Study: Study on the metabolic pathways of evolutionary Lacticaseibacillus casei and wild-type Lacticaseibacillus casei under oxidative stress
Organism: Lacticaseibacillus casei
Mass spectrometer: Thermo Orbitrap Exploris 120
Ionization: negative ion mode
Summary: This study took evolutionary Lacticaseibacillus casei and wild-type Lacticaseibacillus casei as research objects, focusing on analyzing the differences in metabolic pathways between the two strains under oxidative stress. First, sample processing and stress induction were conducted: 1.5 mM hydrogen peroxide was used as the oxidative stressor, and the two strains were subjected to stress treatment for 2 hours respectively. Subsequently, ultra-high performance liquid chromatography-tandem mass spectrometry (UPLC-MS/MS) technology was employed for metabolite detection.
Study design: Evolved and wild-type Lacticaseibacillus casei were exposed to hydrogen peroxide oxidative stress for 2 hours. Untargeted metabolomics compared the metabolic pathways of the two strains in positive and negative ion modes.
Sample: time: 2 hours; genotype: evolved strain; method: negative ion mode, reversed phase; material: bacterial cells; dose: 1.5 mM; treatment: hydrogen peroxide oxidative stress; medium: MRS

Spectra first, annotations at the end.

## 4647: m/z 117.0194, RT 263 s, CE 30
73.0295 100 C3H5O2-
117.0194 70 C4H5O4- precursor
99.9258 35
99.0087 13 C4H3O3-
## 4673: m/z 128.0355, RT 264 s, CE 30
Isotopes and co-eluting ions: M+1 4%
128.0354 100 C5H6NO3- precursor
85.0296 9 C4H5O2-
41.9986 5 CNO-
84.9388 4
85.0042 2
101.0248 1 C4H5O3-
44.9982 1 CHO2-
57.0347 1 C3H5O-
80.9729 1
42.0103 1
## 4674: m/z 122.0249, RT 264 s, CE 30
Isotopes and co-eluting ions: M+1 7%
122.0248 100 C6H4NO2- precursor
94.0299 16 C5H4NO-
78.0350 5 C5H4N-
61.9884 2
62.9756 2
## 4678: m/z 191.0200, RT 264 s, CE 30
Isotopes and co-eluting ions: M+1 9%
111.0089 100 C5H3O3-
87.0088 36 C3H3O3-
145.8651 29
85.0295 27 C4H5O2-
102.9488 22
61.9884 16
191.0195 14 C6H7O7- precursor
146.9596 11
129.0197 9 C5H5O4-
86.9387 6
100.9542 6
146.9380 5
## 4686: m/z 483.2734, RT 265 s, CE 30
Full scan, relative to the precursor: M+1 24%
255.2330 100 C16H31O2-
152.9960 9 C3H6O5P-
483.2727 6 C22H44O9P- precursor
## 4689: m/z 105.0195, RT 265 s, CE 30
105.0194 100 C3H5O4- precursor
75.0087 22 C2H3O3-
59.0137 8 C2H3O2-
44.9981 7 CHO2-
62.9606 2
## 4704: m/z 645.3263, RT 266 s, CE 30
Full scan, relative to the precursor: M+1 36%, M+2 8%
645.3262 100 C28H54O14P- precursor
171.0066 89 C3H8O6P-
152.9960 35 C3H6O5P-
553.2788 24 C25H46O11P-
78.9591 18 O3P-
## 4708: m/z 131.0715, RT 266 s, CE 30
131.0714 100 C6H11O3- precursor
85.0659 44 C5H9O-
87.0451 23 C4H7O2-
85.0294 18 C4H5O2-
113.0245 10
57.0345 8 C3H5O-
73.0295 7 C3H5O2-
69.0345 5 C4H5O-
59.0138 4 C2H3O2-
101.0244 3 C4H5O3-
## 4723: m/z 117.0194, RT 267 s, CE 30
73.0295 100 C3H5O2-
117.0194 76 C4H5O4- precursor
99.9258 57
## 4726: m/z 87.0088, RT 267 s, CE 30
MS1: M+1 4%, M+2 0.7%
87.0088 100 C3H3O3- precursor
43.0189 3 C2H3O-
41.0033 2 C2HO-
59.0139 1 C2H3O2-
## 4728: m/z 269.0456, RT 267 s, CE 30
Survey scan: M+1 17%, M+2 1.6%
151.0038 100
119.0503 30
177.0197 19 C9H5O4-
226.9466 14
59.0137 12
164.0731 12
93.0345 11
183.8567 10
189.7929 9
151.0994 8
99.0684 8
52.9422 8
170.1175 7
## 4748: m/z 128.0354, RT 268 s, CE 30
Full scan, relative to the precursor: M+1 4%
128.0354 100 C5H6NO3- precursor
85.0296 10 C4H5O2-
84.9386 7
41.9985 4 CNO-
101.0242 2 C4H5O3-
85.0044 1
84.0453 1 C4H6NO-
44.9981 1 CHO2-
57.0345 1 C3H5O-

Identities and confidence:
4647 (117.0194): Composition C4H5O4-; not identified further. Estimated probability 1.00.
4673 (128.0355): Composition C5H6NO3-; not identified further. Estimated probability 0.98.
4674 (122.0249): Composition C6H4NO2-; not identified further. Class: Pyridines and derivatives.
4678 (191.0200): Composition C6H7O7-; not identified further. Estimated probability 1.00.
4686 (483.2734): Level 3: LPG 16:0 | C22H45O9P | [M-H]-.
4689 (105.0195): Composition C3H5O4-; not identified further. Class: Organooxygen compounds. Estimated probability 1.00.
4704 (645.3263): Level 4: C28H55O14P | [M-H]-.
4708 (131.0715): Composition C6H11O3-; not identified further.
4723 (117.0194): Composition C4H5O4-; not identified further.
4726 (87.0088): Composition C3H3O3-; not identified further.
4728 (269.0456): Likely formula C15H10O5 ([M-H]-, ion C15H9O5-).
Candidates, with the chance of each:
  Apigenin, O=c1cc(-c2ccc(O)cc2)oc2cc(O)cc(O)c12 as [M-H]- 44%
  5,8-dihydroxy-2-(4-hydroxyphenyl)-4H-chromen-4-one, O=c1cc(-c2ccc(O)cc2)oc2c(O)ccc(O)c12 as [M-H]- 4%
  Eriodictyol, O=C1CC(c2ccc(O)c(O)c2)Oc2cc(O)cc(O)c21 as [M-H-H2O]- 3%
  not listed 49%
4748 (128.0354): Composition C5H6NO3-; not identified further.
